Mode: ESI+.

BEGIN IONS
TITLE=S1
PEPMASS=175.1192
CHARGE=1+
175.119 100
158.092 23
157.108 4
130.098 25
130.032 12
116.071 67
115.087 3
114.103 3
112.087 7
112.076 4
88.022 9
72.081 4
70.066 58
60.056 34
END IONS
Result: Neutral formula C6H14N4O2 ([M+H]+); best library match Arginine, SMILES N=C(N)NCCCC(N)C(=O)O. Belongs to Organic acids and derivatives > Carboxylic acids and derivatives. It comes off at 17.2 min. Collision energy 35.
Annotated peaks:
  175.119 C6H15N4O2+ precursor
  158.092 C6H12N3O2+ loss of NH3
  157.108 C6H13N4O+ loss of H2O
  130.098 C5H12N3O+ loss of CH3NO
  116.071 C5H10NO2+ (*CCCC(N)C(=O)O)
  115.087 C5H11N2O+ loss of CH4N2O
  114.103 C5H12N3+ loss of CH3NO2
  112.087 C5H10N3+ loss of CH5NO2
  72.081 C4H10N+ loss of C2H5N3O2
  70.066 C4H8N+ loss of C2H7N3O2

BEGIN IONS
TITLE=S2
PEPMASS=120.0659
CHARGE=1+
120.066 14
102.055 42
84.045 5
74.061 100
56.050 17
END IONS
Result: Ion C4H10NO3+, likely [M+H]+ of C4H9NO3; structure open. Class: Carboxylic acids and derivatives. Estimated probability 1.00. It comes off at 17.2 min. Collision energy 35.
Annotated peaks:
  120.066 C4H10NO3+ precursor
  102.055 C4H8NO2+ loss of H2O
  84.045 C4H6NO+ loss of 2 H2O
  74.061 C3H8NO+ loss of CH2O2
  56.050 C3H6N+ loss of CH2O2 + H2O

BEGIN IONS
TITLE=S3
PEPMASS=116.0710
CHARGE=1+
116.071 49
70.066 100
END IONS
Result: Ion formula C5H10NO2+; adduct and structure open. Class: Carboxylic acids and derivatives. Possibly formed in the source. Estimated probability 0.99. It comes off at 17.3 min. Collision energy 35.
Annotated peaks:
  116.071 C5H10NO2+ precursor
  70.066 C4H8N+ loss of CH2O2

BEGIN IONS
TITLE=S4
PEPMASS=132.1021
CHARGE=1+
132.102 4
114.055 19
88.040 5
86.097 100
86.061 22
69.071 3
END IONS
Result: Ion C6H14NO2+, likely [M+H]+ of C6H13NO2; structure open. Class: Carboxylic acids and derivatives. Estimated probability 0.95. It comes off at 17.3 min. Collision energy 35.
Annotated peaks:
  132.102 C6H14NO2+ precursor
  88.040 C3H6NO2+ loss of C3H8
  86.097 C5H12N+ loss of CH2O2
  86.061 C4H8NO+ loss of C2H6O
Candidates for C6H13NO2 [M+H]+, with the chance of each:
  Leucine, CC(C)CC(N)C(=O)O, p=30%
  Isoleucine, CCC(C)C(N)C(=O)O, p=6%
  other, p=64%

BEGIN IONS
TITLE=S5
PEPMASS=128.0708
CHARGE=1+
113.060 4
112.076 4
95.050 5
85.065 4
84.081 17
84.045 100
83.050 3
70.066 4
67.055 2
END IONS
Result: Ion formula C6H10NO2+; adduct and structure open. Estimated probability 0.99. It comes off at 17.3 min. Collision energy 35.
Annotated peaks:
  84.081 C5H10N+ loss of CO2
  84.045 C4H6NO+ loss of C2H4O

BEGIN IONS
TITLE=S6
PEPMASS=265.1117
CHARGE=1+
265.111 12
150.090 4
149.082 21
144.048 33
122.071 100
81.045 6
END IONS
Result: Ion formula C12H17N4OS+; adduct and structure open. Class: Diazines. Estimated probability 1.00. It comes off at 17.4 min. Collision energy 35.
Annotated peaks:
  265.111 C12H17N4OS+ precursor
  149.082 C7H9N4+ loss of C5H8OS
  144.048 C6H10NOS+ loss of C6H7N3
  122.071 C6H8N3+ loss of C6H9NOS
  81.045 C4H5N2+ loss of C8H12N2OS

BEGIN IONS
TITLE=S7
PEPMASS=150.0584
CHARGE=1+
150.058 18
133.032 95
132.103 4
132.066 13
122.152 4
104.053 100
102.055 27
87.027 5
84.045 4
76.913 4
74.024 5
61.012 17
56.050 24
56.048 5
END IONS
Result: [M+H]+ of Methionine (C5H11NO2S); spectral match. CSCCC(N)C(=O)O. Belongs to Organic acids and derivatives / Carboxylic acids and derivatives. It comes off at 17.5 min. Collision energy 35.
Annotated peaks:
  150.058 C5H12NO2S+ precursor
  133.032 C5H9O2S+ loss of NH3
  104.053 C4H10NS+ loss of CH2O2
  102.055 C4H8NO2+ loss of CH4S
  87.027 C4H7S+ loss of CH5NO2
  84.045 C4H6NO+ loss of CH6OS
  74.024 C2H4NO2+ loss of C3H8S
  61.012 C2H5S+ loss of C3H7NO2
  56.050 C3H6N+ loss of C2H6O2S

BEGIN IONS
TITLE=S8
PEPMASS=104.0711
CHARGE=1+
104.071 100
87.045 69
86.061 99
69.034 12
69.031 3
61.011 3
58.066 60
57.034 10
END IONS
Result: Ion C4H10NO2+, likely [M+H]+ of C4H9NO2; structure open. Estimated probability 0.97. It comes off at 17.5 min. Collision energy 35.
Annotated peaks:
  104.071 C4H10NO2+ precursor
  87.045 C4H7O2+ loss of NH3
  86.061 C4H8NO+ loss of H2O
  69.034 C4H5O+ loss of H2O + NH3
  58.066 C3H8N+ loss of CH2O2
  57.034 C3H5O+ loss of CH5NO
Candidates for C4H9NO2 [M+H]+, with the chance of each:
  gamma-Aminobutyric acid, NCCCC(=O)O, p=19%
  other, p=81%

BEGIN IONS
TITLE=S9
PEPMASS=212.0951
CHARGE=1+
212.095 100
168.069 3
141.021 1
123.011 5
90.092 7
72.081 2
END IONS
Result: Ion formula C7H18NO4S+; adduct and structure open. Class: Organic sulfonic acids and derivatives. Estimated probability 1.00. It comes off at 17.6 min. Collision energy 35.
Annotated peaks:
  212.095 C7H18NO4S+ precursor
  168.069 C5H14NO3S+ loss of C2H4O
  141.021 C3H9O4S+ loss of C4H9N
  123.011 C3H7O3S+ loss of C4H11NO
  90.092 C4H12NO+ loss of C3H6O3S
  72.081 C4H10N+ loss of C3H8O4S

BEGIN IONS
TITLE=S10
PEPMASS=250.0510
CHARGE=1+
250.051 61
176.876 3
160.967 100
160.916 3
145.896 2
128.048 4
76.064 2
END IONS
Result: Ion formula C7H17KNO4S+; adduct and structure open. This ion alone may not settle the call. Estimated probability 0.98. It comes off at 17.6 min. Collision energy 35.
Annotated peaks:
  250.051 C7H17KNO4S+ precursor
  160.967 C3H6KO3S+ loss of C4H11NO
  128.048 C4H11KNO+ loss of C3H6O3S

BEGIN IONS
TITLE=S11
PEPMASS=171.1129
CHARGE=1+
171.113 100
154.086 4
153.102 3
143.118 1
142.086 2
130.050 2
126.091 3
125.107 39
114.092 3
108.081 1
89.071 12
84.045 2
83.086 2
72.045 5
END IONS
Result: Ion formula C8H15N2O2+; adduct and structure open. Estimated probability 0.99. It comes off at 17.6 min. Collision energy 35.
Annotated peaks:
  171.113 C8H15N2O2+ precursor
  154.086 C8H12NO2+ loss of NH3
  153.102 C8H13N2O+ loss of H2O
  142.086 C7H12NO2+ loss of CH3N
  126.091 C7H12NO+ loss of CH3NO
  125.107 C7H13N2+ loss of CH2O2
  114.092 C6H12NO+ loss of C2H3NO
  89.071 C3H9N2O+ loss of C5H6O
  84.045 C4H6NO+ loss of C4H9NO
  83.086 C6H11+ loss of C2H4N2O2
  72.045 C3H6NO+ loss of C5H9NO

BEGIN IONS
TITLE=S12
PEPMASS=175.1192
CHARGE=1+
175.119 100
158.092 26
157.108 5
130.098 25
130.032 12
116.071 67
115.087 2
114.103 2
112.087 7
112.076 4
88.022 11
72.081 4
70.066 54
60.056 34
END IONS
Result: Arginine, C6H14N4O2, [M+H]+, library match (level 2). SMILES N=C(N)NCCCC(N)C(=O)O. Belongs to Carboxylic acids and derivatives. It comes off at 17.6 min. Collision energy 35.
Annotated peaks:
  175.119 C6H15N4O2+ precursor
  158.092 C6H12N3O2+ loss of NH3
  157.108 C6H13N4O+ loss of H2O
  130.098 C5H12N3O+ loss of CH3NO
  116.071 C5H10NO2+ (*CCCC(N)C(=O)O)
  115.087 C5H11N2O+ loss of CH4N2O
  114.103 C5H12N3+ loss of CH3NO2
  112.087 C5H10N3+ loss of CH5NO2
  72.081 C4H10N+ loss of C2H5N3O2
  70.066 C4H8N+ loss of C2H7N3O2

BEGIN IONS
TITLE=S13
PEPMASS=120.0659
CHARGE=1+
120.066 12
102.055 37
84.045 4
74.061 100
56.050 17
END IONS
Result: Ion C4H10NO3+, likely [M+H]+ of C4H9NO3; structure open. Class: Carboxylic acids and derivatives. Estimated probability 1.00. It comes off at 17.6 min. Collision energy 35.
Annotated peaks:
  120.066 C4H10NO3+ precursor
  102.055 C4H8NO2+ loss of H2O
  74.061 C3H8NO+ loss of CH2O2
  56.050 C3H6N+ loss of CH2O2 + H2O

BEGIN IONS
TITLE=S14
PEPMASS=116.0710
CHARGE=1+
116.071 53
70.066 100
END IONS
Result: Ion formula C5H10NO2+; adduct and structure open. Possibly formed in the source. Estimated probability 0.98. It comes off at 17.7 min. Collision energy 35.
Annotated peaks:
  116.071 C5H10NO2+ precursor
  70.066 C4H8N+ loss of CH2O2

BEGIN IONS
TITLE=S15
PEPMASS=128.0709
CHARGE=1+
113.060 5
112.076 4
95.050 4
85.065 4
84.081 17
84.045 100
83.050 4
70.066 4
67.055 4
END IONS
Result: Ion formula C6H10NO2+; adduct and structure open. Estimated probability 0.99. It comes off at 17.8 min. Collision energy 35.
Annotated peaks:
  85.065 C5H9O+ loss of HNCO
  84.081 C5H10N+ loss of CO2
  84.045 C4H6NO+ loss of C2H4O
  83.050 C5H7O+ loss of CH3NO

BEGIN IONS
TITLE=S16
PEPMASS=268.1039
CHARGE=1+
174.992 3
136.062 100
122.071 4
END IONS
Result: Ion formula C10H14N5O4+; adduct and structure open. Estimated probability 0.99. It comes off at 17.8 min. Collision energy 35.
Annotated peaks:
  136.062 C5H6N5+ loss of C5H8O4

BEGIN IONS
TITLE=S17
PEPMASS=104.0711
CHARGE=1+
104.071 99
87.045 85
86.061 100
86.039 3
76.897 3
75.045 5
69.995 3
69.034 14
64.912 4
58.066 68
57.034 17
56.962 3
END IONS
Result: Ion C4H10NO2+, likely [M+H]+ of C4H9NO2; structure open. Estimated probability 0.91. It comes off at 17.9 min. Collision energy 35.
Annotated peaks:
  104.071 C4H10NO2+ precursor
  87.045 C4H7O2+ loss of NH3
  86.061 C4H8NO+ loss of H2O
  75.045 C3H7O2+ loss of CH3N
  69.034 C4H5O+ loss of H2O + NH3
  58.066 C3H8N+ loss of CH2O2
  57.034 C3H5O+ loss of CH5NO
Candidates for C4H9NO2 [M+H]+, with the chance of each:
  gamma-Aminobutyric acid, NCCCC(=O)O, p=36%
  other, p=64%

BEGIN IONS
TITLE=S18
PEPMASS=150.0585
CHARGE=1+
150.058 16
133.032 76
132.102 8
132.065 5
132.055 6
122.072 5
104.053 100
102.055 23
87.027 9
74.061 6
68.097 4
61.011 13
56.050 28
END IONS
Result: [M+H]+, C5H11NO2S, NC(CCSC)C(=O)O, Methionine [level 2]. Class: Carboxylic acids and derivatives. It comes off at 17.9 min. Collision energy 35.
Annotated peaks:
  150.058 C5H12NO2S+ precursor
  133.032 C5H9O2S+ loss of NH3
  104.053 C4H10NS+ loss of CH2O2
  102.055 C4H8NO2+ loss of CH4S
  87.027 C4H7S+ loss of CH5NO2
  61.011 C2H5S+ loss of C3H7NO2
  56.050 C3H6N+ loss of C2H6O2S

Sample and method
Species: Saccharomyces cerevisiae
Acquired on: Thermo Q Exactive Orbitrap
This injection: extract: 80% methanol; medium: yeast Synthetic Complete Medium; material: yeast cells; genotype: histone H3 H113N mutant
Project: A pathogenic role for histone H3 copper reductase activity in a yeast model of Friedreich’s Ataxia
